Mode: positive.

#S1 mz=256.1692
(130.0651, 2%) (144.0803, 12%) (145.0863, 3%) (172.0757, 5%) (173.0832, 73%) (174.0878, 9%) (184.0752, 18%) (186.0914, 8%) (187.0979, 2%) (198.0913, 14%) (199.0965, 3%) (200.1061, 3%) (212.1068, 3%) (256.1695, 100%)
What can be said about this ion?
Neutral formula C17H21NO ([M+H]+); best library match 2-(2-Heptenyl)-3-methyl-4-quinolinol, SMILES CCCCC=CCc1[nH]c2ccccc2c(=O)c1C. Retention 682 s.
Fragment ions: m/z 256.1695 C17H22NO+ (precursor); m/z 212.1068 C14H14NO+; m/z 200.1061 C13H14NO+ from *C=CCc1[nH]c2ccccc2c(=O)c1C; m/z 198.0913 C13H12NO+ from *C=CCc1[nH]c2ccccc2c(=O)c1C; m/z 186.0914 C12H12NO+; m/z 184.0752 C12H10NO+; m/z 173.0832 C11H11NO+•; m/z 172.0757 C11H10NO+ from *Cc1[nH]c2ccccc2c(=O)c1C; m/z 144.0803 C10H10N+; m/z 130.0651 C9H8N+

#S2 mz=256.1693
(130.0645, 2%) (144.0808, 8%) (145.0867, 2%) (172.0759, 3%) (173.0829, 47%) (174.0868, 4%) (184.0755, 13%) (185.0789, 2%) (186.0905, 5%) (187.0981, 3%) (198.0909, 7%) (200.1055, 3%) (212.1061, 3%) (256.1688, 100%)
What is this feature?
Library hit: 2-(2-Heptenyl)-3-methyl-4-quinolinol; C17H21NO; [M+H]+; CCCCC=CCc1[nH]c2ccccc2c(=O)c1C. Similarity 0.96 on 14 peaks. Retention 681 s.
Fragment ions: m/z 256.1688 C17H22NO+ (precursor); m/z 212.1061 C14H14NO+; m/z 200.1055 C13H14NO+ from *C=CCc1[nH]c2ccccc2c(=O)c1C; m/z 198.0909 C13H12NO+ from *C=CCc1[nH]c2ccccc2c(=O)c1C; m/z 186.0905 C12H12NO+; m/z 184.0755 C12H10NO+; m/z 173.0829 C11H11NO+•; m/z 172.0759 C11H10NO+ from *Cc1[nH]c2ccccc2c(=O)c1C; m/z 144.0808 C10H10N+; m/z 130.0645 C9H8N+

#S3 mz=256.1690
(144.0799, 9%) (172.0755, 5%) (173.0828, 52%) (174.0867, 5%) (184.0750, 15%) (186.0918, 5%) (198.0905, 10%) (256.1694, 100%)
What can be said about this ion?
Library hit: 2-(2-Heptenyl)-3-methyl-4-quinolinol; C17H21NO; [M+H]+; CCCCC=CCc1[nH]c2ccccc2c(=O)c1C. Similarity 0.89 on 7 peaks. Retention 802 s.
Fragment ions: m/z 256.1694 C17H22NO+ (precursor); m/z 198.0905 C13H12NO+ from *C=CCc1[nH]c2ccccc2c(=O)c1C; m/z 186.0918 C12H12NO+; m/z 184.0750 C12H10NO+; m/z 173.0828 C11H11NO+•; m/z 172.0755 C11H10NO+ from *Cc1[nH]c2ccccc2c(=O)c1C; m/z 144.0799 C10H10N+

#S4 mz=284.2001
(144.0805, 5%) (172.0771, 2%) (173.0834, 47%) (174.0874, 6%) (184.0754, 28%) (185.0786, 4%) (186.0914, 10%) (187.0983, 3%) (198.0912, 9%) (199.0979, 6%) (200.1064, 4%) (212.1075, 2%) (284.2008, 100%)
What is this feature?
Formula only (level 4): C19H25NO, [M+H]+. Retention 708 s.
Fragment ions: m/z 284.2008 C19H26NO+ (precursor); m/z 212.1075 C14H14NO+; m/z 200.1064 C13H14NO+; m/z 199.0979 C13H13NO+•; m/z 198.0912 C13H12NO+; m/z 186.0914 C12H12NO+; m/z 184.0754 C12H10NO+; m/z 173.0834 C11H11NO+•; m/z 144.0805 C10H10N+

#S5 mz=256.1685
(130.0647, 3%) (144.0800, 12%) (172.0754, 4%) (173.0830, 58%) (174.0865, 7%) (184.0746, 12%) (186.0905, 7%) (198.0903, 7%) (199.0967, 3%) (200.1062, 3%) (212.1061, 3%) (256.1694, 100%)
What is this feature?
C17H21NO, seen as [M+H]+. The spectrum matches 2-(2-Heptenyl)-3-methyl-4-quinolinol, CCCCC=CCc1[nH]c2ccccc2c(=O)c1C (MSI level 2). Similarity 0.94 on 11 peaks. Retention 722 s.
Fragment ions: m/z 256.1694 C17H22NO+ (precursor); m/z 212.1061 C14H14NO+; m/z 200.1062 C13H14NO+ from *C=CCc1[nH]c2ccccc2c(=O)c1C; m/z 198.0903 C13H12NO+ from *C=CCc1[nH]c2ccccc2c(=O)c1C; m/z 186.0905 C12H12NO+; m/z 184.0746 C12H10NO+; m/z 173.0830 C11H11NO+•; m/z 172.0754 C11H10NO+ from *Cc1[nH]c2ccccc2c(=O)c1C; m/z 144.0800 C10H10N+; m/z 130.0647 C9H8N+

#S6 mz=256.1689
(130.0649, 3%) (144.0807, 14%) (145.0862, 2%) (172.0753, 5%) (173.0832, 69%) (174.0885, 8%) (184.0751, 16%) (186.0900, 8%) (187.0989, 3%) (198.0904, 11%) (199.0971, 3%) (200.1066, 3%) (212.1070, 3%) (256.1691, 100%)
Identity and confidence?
[M+H]+ of 2-(2-Heptenyl)-3-methyl-4-quinolinol (C17H21NO); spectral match. CCCCC=CCc1[nH]c2ccccc2c(=O)c1C. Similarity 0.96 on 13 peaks. Retention 666 s.
Fragment ions: m/z 256.1691 C17H22NO+ (precursor); m/z 212.1070 C14H14NO+; m/z 200.1066 C13H14NO+ from *C=CCc1[nH]c2ccccc2c(=O)c1C; m/z 198.0904 C13H12NO+ from *C=CCc1[nH]c2ccccc2c(=O)c1C; m/z 186.0900 C12H12NO+; m/z 184.0751 C12H10NO+; m/z 173.0832 C11H11NO+•; m/z 172.0753 C11H10NO+ from *Cc1[nH]c2ccccc2c(=O)c1C; m/z 144.0807 C10H10N+; m/z 130.0649 C9H8N+

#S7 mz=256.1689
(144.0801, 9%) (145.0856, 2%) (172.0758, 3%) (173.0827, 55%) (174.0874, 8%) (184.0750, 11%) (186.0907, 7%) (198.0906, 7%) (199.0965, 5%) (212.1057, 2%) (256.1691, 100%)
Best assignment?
Ion formula C17H22NO+; adduct and structure open. Retention 694 s.
Fragment ions: m/z 256.1691 C17H22NO+ (precursor); m/z 198.0906 C13H12NO+; m/z 186.0907 C12H12NO+; m/z 184.0750 C12H10NO+; m/z 173.0827 C11H11NO+•; m/z 172.0758 C11H10NO+; m/z 144.0801 C10H10N+

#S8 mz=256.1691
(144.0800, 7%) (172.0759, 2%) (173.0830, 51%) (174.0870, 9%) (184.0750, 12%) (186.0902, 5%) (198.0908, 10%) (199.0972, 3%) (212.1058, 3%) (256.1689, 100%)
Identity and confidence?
[M+H]+ of 2-(2-Heptenyl)-3-methyl-4-quinolinol (C17H21NO); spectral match. C(C=CCc1[nH]c2ccccc2c(=O)c1C)CCC. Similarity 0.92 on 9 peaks. Retention 725 s.
Fragment ions: m/z 256.1689 C17H22NO+ (precursor); m/z 212.1058 C14H14NO+; m/z 198.0908 C13H12NO+ from *C=CCc1[nH]c2ccccc2c(=O)c1C; m/z 186.0902 C12H12NO+; m/z 184.0750 C12H10NO+; m/z 173.0830 C11H11NO+•; m/z 172.0759 C11H10NO+ from *Cc1[nH]c2ccccc2c(=O)c1C; m/z 144.0800 C10H10N+

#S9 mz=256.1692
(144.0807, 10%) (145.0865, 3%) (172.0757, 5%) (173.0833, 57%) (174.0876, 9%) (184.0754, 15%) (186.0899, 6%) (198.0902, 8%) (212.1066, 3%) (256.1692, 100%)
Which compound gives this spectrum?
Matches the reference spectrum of 2-(2-Heptenyl)-3-methyl-4-quinolinol. Formula C17H21NO, ion [M+H]+, structure CCCCC=CCc1[nH]c2ccccc2c(=O)c1C. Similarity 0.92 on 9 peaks. Retention 711 s.
Fragment ions: m/z 256.1692 C17H22NO+ (precursor); m/z 212.1066 C14H14NO+; m/z 198.0902 C13H12NO+ from *C=CCc1[nH]c2ccccc2c(=O)c1C; m/z 186.0899 C12H12NO+; m/z 184.0754 C12H10NO+; m/z 173.0833 C11H11NO+•; m/z 172.0757 C11H10NO+ from *Cc1[nH]c2ccccc2c(=O)c1C; m/z 144.0807 C10H10N+

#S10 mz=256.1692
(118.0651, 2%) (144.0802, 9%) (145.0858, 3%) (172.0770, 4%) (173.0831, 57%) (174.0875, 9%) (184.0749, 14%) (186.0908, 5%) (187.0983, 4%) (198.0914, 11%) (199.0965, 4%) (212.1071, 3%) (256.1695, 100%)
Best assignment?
Ion formula C17H22NO+; adduct and structure open. Retention 708 s.
Fragment ions: m/z 256.1695 C17H22NO+ (precursor); m/z 212.1071 C14H14NO+; m/z 198.0914 C13H12NO+; m/z 186.0908 C12H12NO+; m/z 184.0749 C12H10NO+; m/z 173.0831 C11H11NO+•; m/z 144.0802 C10H10N+

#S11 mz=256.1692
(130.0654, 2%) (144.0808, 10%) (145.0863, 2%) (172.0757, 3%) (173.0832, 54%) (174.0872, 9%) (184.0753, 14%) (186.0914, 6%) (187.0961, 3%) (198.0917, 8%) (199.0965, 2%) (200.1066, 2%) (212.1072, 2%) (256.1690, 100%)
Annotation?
Ion formula C17H22NO+; adduct and structure open. Retention 679 s.
Fragment ions: m/z 256.1690 C17H22NO+ (precursor); m/z 212.1072 C14H14NO+; m/z 200.1066 C13H14NO+; m/z 198.0917 C13H12NO+; m/z 186.0914 C12H12NO+; m/z 184.0753 C12H10NO+; m/z 173.0832 C11H11NO+•; m/z 172.0757 C11H10NO+; m/z 144.0808 C10H10N+; m/z 130.0654 C9H8N+

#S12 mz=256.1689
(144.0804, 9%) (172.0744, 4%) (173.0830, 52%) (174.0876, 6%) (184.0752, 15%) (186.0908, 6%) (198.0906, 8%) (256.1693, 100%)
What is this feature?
[M+H]+ of 2-(2-Heptenyl)-3-methyl-4-quinolinol (C17H21NO); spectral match. CCCCC=CCc1[nH]c2ccccc2c(=O)c1C. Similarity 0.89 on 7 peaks. Retention 771 s.
Fragment ions: m/z 256.1693 C17H22NO+ (precursor); m/z 198.0906 C13H12NO+ from *C=CCc1[nH]c2ccccc2c(=O)c1C; m/z 186.0908 C12H12NO+; m/z 184.0752 C12H10NO+; m/z 173.0830 C11H11NO+•; m/z 172.0744 C11H10NO+ from *Cc1[nH]c2ccccc2c(=O)c1C; m/z 144.0804 C10H10N+

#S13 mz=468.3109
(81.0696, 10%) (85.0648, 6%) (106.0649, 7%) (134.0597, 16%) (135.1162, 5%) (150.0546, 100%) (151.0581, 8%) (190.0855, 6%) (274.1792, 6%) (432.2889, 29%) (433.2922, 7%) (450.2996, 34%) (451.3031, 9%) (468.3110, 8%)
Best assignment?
Ion formula C29H42NO4+; adduct and structure open. Class: Prenol lipids. Retention 786 s.
Fragment ions: m/z 468.3110 C29H42NO4+ (precursor); m/z 450.2996 C29H40NO3+; m/z 432.2889 C29H38NO2+; m/z 274.1792 C17H24NO2+; m/z 190.0855 C11H12NO2+; m/z 150.0546 C8H8NO2+; m/z 135.1162 C10H15+; m/z 134.0597 C8H8NO+; m/z 106.0649 C7H8N+; m/z 85.0648 C5H9O+; m/z 81.0696 C6H9+

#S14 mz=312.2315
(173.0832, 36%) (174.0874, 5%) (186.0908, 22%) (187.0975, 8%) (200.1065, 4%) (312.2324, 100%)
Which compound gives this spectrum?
Likely formula C21H29NO ([M+H]+, ion C21H30NO+). Retention 733 s.
Fragment ions: m/z 312.2324 C21H30NO+ (precursor); m/z 200.1065 C13H14NO+; m/z 186.0908 C12H12NO+; m/z 173.0832 C11H11NO+•
Ranked candidates for C21H29NO [M+H]+: 0.15 CCCCCCC=CCCCc1cc(=O)c2ccccc2n1C (in silico); 0.10 CCCCCCCCC=CCc1[nH]c2ccccc2c(=O)c1C; 0.75 something else

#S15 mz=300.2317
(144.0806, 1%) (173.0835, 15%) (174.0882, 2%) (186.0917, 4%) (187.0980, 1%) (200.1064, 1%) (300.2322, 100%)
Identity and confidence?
Likely formula C20H29NO ([M+H]+, ion C20H30NO+). Class: Quinolines and derivatives. Retention 740 s.
Fragment ions: m/z 300.2322 C20H30NO+ (precursor); m/z 200.1064 C13H14NO+; m/z 186.0917 C12H12NO+; m/z 173.0835 C11H11NO+•; m/z 144.0806 C10H10N+
Ranked candidates for C20H29NO [M+H]+: 0.19 2-decyl-3-methyl-1H-quinolin-4-one, CCCCCCCCCCc1[nH]c2ccccc2c(=O)c1C (in silico); 0.04 2-Undecyl-4(1H)-quinolinone, CCCCCCCCCCCc1cc(=O)c2ccccc2[nH]1; 0.04 CCCCCCCCCCc1cc(OC)c2ccccc2n1; 0.04 2-(6,7-dimethyloctyl)-3-methyl-1H-quinolin-4-one, Cc1c(CCCCCC(C)C(C)C)[nH]c2ccccc2c1=O; 0.03 1-methyl-2-n-decylquinolin-4(1h)-one, CCCCCCCCCCc1cc(=O)c2ccccc2n1C; 0.66 something else

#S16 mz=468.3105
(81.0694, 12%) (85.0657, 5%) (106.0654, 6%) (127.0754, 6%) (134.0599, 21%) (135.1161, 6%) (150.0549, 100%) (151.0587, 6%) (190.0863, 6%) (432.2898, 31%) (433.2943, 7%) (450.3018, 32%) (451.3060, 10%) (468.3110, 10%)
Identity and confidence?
Likely formula C29H41NO4 ([M+H]+, ion C29H42NO4+). Retention 789 s.
Fragment ions: m/z 468.3110 C29H42NO4+ (precursor); m/z 450.3018 C29H40NO3+; m/z 432.2898 C29H38NO2+; m/z 190.0863 C11H12NO2+; m/z 150.0549 C8H8NO2+; m/z 135.1161 C10H15+; m/z 134.0599 C8H8NO+; m/z 127.0754 C7H11O2+; m/z 106.0654 C7H8N+; m/z 81.0694 C6H9+
Ranked candidates for C29H41NO4 [M+H]+: 0.48 Xanthomonic acid, CC(=CCCC(C)=CCc1cc(C(=O)O)ccc1N)CCC=C(C)CCC=C(C)CCC(=O)O; 0.52 something else

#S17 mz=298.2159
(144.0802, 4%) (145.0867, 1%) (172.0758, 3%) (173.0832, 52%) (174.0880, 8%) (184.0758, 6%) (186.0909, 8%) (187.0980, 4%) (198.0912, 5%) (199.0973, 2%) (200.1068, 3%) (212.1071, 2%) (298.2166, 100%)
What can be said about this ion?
Likely formula C20H27NO ([M+H]+, ion C20H28NO+). Class: Quinolines and derivatives. Retention 710 s.
Fragment ions: m/z 298.2166 C20H28NO+ (precursor); m/z 200.1068 C13H14NO+; m/z 198.0912 C13H12NO+; m/z 186.0909 C12H12NO+; m/z 184.0758 C12H10NO+; m/z 173.0832 C11H11NO+•; m/z 172.0758 C11H10NO+; m/z 144.0802 C10H10N+
Ranked candidates for C20H27NO [M+H]+: 0.08 2-dec-2-enyl-3-methyl-1H-quinolin-4-one, CCCCCCCC=CCc1[nH]c2ccccc2c(=O)c1C (in silico); 0.07 3-ethyl-2-non-2-enyl-1H-quinolin-4-one, CCCCCCC=CCc1[nH]c2ccccc2c(=O)c1CC; 0.04 1,3-dimethyl-2-[(E)-non-2-enyl]quinolin-4-one, CCCCCCC=CCc1c(C)c(=O)c2ccccc2n1C; 0.81 something else

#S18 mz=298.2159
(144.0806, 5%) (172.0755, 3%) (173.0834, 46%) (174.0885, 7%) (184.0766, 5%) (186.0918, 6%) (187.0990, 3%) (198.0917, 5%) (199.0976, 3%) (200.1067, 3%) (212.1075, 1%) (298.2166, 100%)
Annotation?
Likely formula C20H27NO ([M+H]+, ion C20H28NO+). Class: Quinolines and derivatives. Retention 709 s.
Fragment ions: m/z 298.2166 C20H28NO+ (precursor); m/z 200.1067 C13H14NO+; m/z 198.0917 C13H12NO+; m/z 186.0918 C12H12NO+; m/z 173.0834 C11H11NO+•; m/z 172.0755 C11H10NO+; m/z 144.0806 C10H10N+
Ranked candidates for C20H27NO [M+H]+: 0.08 2-dec-2-enyl-3-methyl-1H-quinolin-4-one, CCCCCCCC=CCc1[nH]c2ccccc2c(=O)c1C (in silico); 0.07 3-ethyl-2-non-2-enyl-1H-quinolin-4-one, CCCCCCC=CCc1[nH]c2ccccc2c(=O)c1CC; 0.04 1,3-dimethyl-2-[(E)-non-2-enyl]quinolin-4-one, CCCCCCC=CCc1c(C)c(=O)c2ccccc2n1C; 0.81 something else

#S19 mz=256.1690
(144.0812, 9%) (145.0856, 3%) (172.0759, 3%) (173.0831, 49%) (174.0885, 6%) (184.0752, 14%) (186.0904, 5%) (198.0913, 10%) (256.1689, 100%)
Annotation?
[M+H]+ of 2-(2-Heptenyl)-3-methyl-4-quinolinol (C17H21NO); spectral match. CCCCC=CCc1[nH]c2ccccc2c(=O)c1C. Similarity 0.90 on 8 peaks. Retention 724 s.
Fragment ions: m/z 256.1689 C17H22NO+ (precursor); m/z 198.0913 C13H12NO+ from *C=CCc1[nH]c2ccccc2c(=O)c1C; m/z 186.0904 C12H12NO+; m/z 184.0752 C12H10NO+; m/z 173.0831 C11H11NO+•; m/z 172.0759 C11H10NO+ from *Cc1[nH]c2ccccc2c(=O)c1C; m/z 144.0812 C10H10N+

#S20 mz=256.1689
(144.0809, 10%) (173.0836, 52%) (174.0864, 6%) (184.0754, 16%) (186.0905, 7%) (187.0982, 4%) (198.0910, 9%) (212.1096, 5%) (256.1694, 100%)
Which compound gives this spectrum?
Level 2: 2-(2-Heptenyl)-3-methyl-4-quinolinol | C17H21NO | [M+H]+ | CCCCC=CCc1[nH]c2ccccc2c(=O)c1C. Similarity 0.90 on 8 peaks. Retention 754 s.
Fragment ions: m/z 256.1694 C17H22NO+ (precursor); m/z 198.0910 C13H12NO+ from *C=CCc1[nH]c2ccccc2c(=O)c1C; m/z 186.0905 C12H12NO+; m/z 184.0754 C12H10NO+; m/z 173.0836 C11H11NO+•; m/z 144.0809 C10H10N+

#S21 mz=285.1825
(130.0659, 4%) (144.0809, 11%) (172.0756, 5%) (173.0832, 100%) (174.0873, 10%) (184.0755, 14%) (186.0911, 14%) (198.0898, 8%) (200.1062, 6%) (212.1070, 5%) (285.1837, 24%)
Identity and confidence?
No confident match or formula. Retention 775 s.

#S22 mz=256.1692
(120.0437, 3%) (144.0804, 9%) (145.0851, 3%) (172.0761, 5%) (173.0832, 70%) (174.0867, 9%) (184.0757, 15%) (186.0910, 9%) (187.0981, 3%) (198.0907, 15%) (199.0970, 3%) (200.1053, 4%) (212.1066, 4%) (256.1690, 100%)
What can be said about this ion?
Ion formula C17H22NO+; adduct and structure open. Retention 697 s.
Fragment ions: m/z 256.1690 C17H22NO+ (precursor); m/z 212.1066 C14H14NO+; m/z 198.0907 C13H12NO+; m/z 186.0910 C12H12NO+; m/z 184.0757 C12H10NO+; m/z 173.0832 C11H11NO+•; m/z 172.0761 C11H10NO+; m/z 144.0804 C10H10N+; m/z 120.0437 C7H6NO+

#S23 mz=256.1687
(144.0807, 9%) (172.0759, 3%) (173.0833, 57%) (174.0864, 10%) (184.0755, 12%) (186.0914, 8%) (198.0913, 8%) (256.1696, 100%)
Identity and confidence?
C17H21NO, seen as [M+H]+. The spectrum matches 2-(2-Heptenyl)-3-methyl-4-quinolinol, c1ccc2[nH]c(CC=CCCCC)c(C)c(=O)c2c1 (MSI level 2). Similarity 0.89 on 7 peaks. Retention 739 s.
Fragment ions: m/z 256.1696 C17H22NO+ (precursor); m/z 198.0913 C13H12NO+ from *C=CCc1[nH]c2ccccc2c(=O)c1C; m/z 186.0914 C12H12NO+; m/z 184.0755 C12H10NO+; m/z 173.0833 C11H11NO+•; m/z 172.0759 C11H10NO+ from *Cc1[nH]c2ccccc2c(=O)c1C; m/z 144.0807 C10H10N+

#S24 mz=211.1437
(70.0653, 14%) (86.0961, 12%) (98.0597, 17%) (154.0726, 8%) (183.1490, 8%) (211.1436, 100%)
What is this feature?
Tentative: Cyclo(proline-leucine) (C11H18N2O2, [M+H]+), CC(C)CC1NC(=O)C2CCCN2C1=O, or a close isomer. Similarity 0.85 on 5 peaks. Retention 695 s.
Fragment ions: m/z 211.1436 C11H19N2O2+ (precursor); m/z 183.1490 C10H19N2O+; m/z 154.0726 C7H10N2O2+•; m/z 98.0597 C5H8NO+; m/z 86.0961 C5H12N+; m/z 70.0653 C4H8N+

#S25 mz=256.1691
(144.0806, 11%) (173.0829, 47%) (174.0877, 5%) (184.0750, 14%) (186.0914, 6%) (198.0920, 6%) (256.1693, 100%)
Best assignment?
2-(2-Heptenyl)-3-methyl-4-quinolinol, C17H21NO, [M+H]+, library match (level 2). SMILES c1cccc2[nH]c(CC=CCCCC)c(C)c(=O)c12. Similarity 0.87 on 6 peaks. Retention 770 s.
Fragment ions: m/z 256.1693 C17H22NO+ (precursor); m/z 198.0920 C13H12NO+ from *C=CCc1[nH]c2ccccc2c(=O)c1C; m/z 186.0914 C12H12NO+; m/z 184.0750 C12H10NO+; m/z 173.0829 C11H11NO+•; m/z 144.0806 C10H10N+

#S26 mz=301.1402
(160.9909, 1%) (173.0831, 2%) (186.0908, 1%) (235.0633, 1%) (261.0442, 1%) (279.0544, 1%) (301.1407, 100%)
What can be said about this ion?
No confident match or formula. Retention 753 s.

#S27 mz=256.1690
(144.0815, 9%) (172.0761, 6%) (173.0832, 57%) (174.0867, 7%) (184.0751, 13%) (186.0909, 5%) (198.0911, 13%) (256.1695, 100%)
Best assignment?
Ion formula C17H22NO+; adduct and structure open. Class: Quinolines and derivatives. Retention 755 s.
Fragment ions: m/z 256.1695 C17H22NO+ (precursor); m/z 198.0911 C13H12NO+; m/z 186.0909 C12H12NO+; m/z 184.0751 C12H10NO+; m/z 173.0832 C11H11NO+•; m/z 172.0761 C11H10NO+

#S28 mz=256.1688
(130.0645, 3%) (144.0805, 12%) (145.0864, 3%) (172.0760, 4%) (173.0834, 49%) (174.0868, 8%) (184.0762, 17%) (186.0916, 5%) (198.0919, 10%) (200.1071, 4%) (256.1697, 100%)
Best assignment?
Neutral formula C17H21NO ([M+H]+); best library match 2-(2-Heptenyl)-3-methyl-4-quinolinol, SMILES CCCCC=CCc1[nH]c2ccccc2c(=O)c1C. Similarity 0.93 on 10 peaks. Retention 738 s.
Fragment ions: m/z 256.1697 C17H22NO+ (precursor); m/z 200.1071 C13H14NO+ from *C=CCc1[nH]c2ccccc2c(=O)c1C; m/z 198.0919 C13H12NO+ from *C=CCc1[nH]c2ccccc2c(=O)c1C; m/z 186.0916 C12H12NO+; m/z 184.0762 C12H10NO+; m/z 173.0834 C11H11NO+•; m/z 172.0760 C11H10NO+ from *Cc1[nH]c2ccccc2c(=O)c1C; m/z 144.0805 C10H10N+; m/z 130.0645 C9H8N+

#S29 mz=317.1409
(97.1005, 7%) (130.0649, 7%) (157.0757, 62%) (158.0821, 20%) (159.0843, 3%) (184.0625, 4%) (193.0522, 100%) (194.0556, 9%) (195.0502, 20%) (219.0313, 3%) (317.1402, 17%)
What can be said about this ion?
Likely formula C18H21ClN2O ([M+H]+, ion C18H22ClN2O+). Retention 688 s.
Fragment ions: m/z 317.1402 C18H22ClN2O+ (precursor); m/z 193.0522 C10H10ClN2+; m/z 157.0757 C10H9N2+; m/z 130.0649 C9H8N+; m/z 97.1005 C7H13+
Ranked candidates for C18H21ClN2O [M+H]+: 0.14 Cc1cc(Cl)c(NC(=O)CC2CCCCC2)c2cccnc12 (in silico); 0.86 something else

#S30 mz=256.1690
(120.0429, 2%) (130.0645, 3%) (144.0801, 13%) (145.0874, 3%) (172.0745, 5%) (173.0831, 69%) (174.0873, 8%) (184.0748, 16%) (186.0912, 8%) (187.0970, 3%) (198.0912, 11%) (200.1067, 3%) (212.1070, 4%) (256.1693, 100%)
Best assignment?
Neutral formula C17H21NO ([M+H]+); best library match 2-(2-Heptenyl)-3-methyl-4-quinolinol, SMILES CCCCC=CCc1[nH]c2ccccc2c(=O)c1C. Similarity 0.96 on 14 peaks. Retention 696 s.
Fragment ions: m/z 256.1693 C17H22NO+ (precursor); m/z 212.1070 C14H14NO+; m/z 200.1067 C13H14NO+ from *C=CCc1[nH]c2ccccc2c(=O)c1C; m/z 198.0912 C13H12NO+ from *C=CCc1[nH]c2ccccc2c(=O)c1C; m/z 186.0912 C12H12NO+; m/z 184.0748 C12H10NO+; m/z 173.0831 C11H11NO+•; m/z 172.0745 C11H10NO+ from *Cc1[nH]c2ccccc2c(=O)c1C; m/z 144.0801 C10H10N+; m/z 130.0645 C9H8N+

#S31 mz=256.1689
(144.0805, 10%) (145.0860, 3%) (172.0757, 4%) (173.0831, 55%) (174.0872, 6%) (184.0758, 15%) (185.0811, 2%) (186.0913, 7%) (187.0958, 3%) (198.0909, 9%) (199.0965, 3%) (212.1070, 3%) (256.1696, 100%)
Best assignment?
Ion formula C17H22NO+; adduct and structure open. Class: Quinolines and derivatives. Retention 710 s.
Fragment ions: m/z 256.1696 C17H22NO+ (precursor); m/z 212.1070 C14H14NO+; m/z 198.0909 C13H12NO+; m/z 186.0913 C12H12NO+; m/z 184.0758 C12H10NO+; m/z 173.0831 C11H11NO+•; m/z 172.0757 C11H10NO+; m/z 144.0805 C10H10N+

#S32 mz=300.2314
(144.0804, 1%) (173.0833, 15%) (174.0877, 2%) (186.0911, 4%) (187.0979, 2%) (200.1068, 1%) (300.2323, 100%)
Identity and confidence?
Likely formula C20H29NO ([M+H]+, ion C20H30NO+). Retention 742 s.
Fragment ions: m/z 300.2323 C20H30NO+ (precursor); m/z 200.1068 C13H14NO+; m/z 187.0979 C12H13NO+•; m/z 186.0911 C12H12NO+; m/z 173.0833 C11H11NO+•; m/z 144.0804 C10H10N+
Ranked candidates for C20H29NO [M+H]+: 0.19 2-decyl-3-methyl-1H-quinolin-4-one, CCCCCCCCCCc1[nH]c2ccccc2c(=O)c1C (in silico); 0.04 2-Undecyl-4(1H)-quinolinone, CCCCCCCCCCCc1cc(=O)c2ccccc2[nH]1; 0.04 CCCCCCCCCCc1cc(OC)c2ccccc2n1; 0.04 2-(6,7-dimethyloctyl)-3-methyl-1H-quinolin-4-one, Cc1c(CCCCCC(C)C(C)C)[nH]c2ccccc2c1=O; 0.03 1-methyl-2-n-decylquinolin-4(1h)-one, CCCCCCCCCCc1cc(=O)c2ccccc2n1C; 0.66 something else

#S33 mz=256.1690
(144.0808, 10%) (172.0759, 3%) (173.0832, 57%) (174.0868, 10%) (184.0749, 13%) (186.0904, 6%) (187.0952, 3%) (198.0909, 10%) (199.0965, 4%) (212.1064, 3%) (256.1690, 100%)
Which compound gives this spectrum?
Ion formula C17H22NO+; adduct and structure open. Class: Quinolines and derivatives. Retention 741 s.
Fragment ions: m/z 256.1690 C17H22NO+ (precursor); m/z 212.1064 C14H14NO+; m/z 198.0909 C13H12NO+; m/z 186.0904 C12H12NO+; m/z 184.0749 C12H10NO+; m/z 173.0832 C11H11NO+•; m/z 172.0759 C11H10NO+; m/z 144.0808 C10H10N+

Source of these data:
Source: Burkholderia
Mass spectrometer: impact
This injection: medium: LB; time: 24 h; extract: ethyl acetate
Dataset: Burkholderia trimethoprim LB
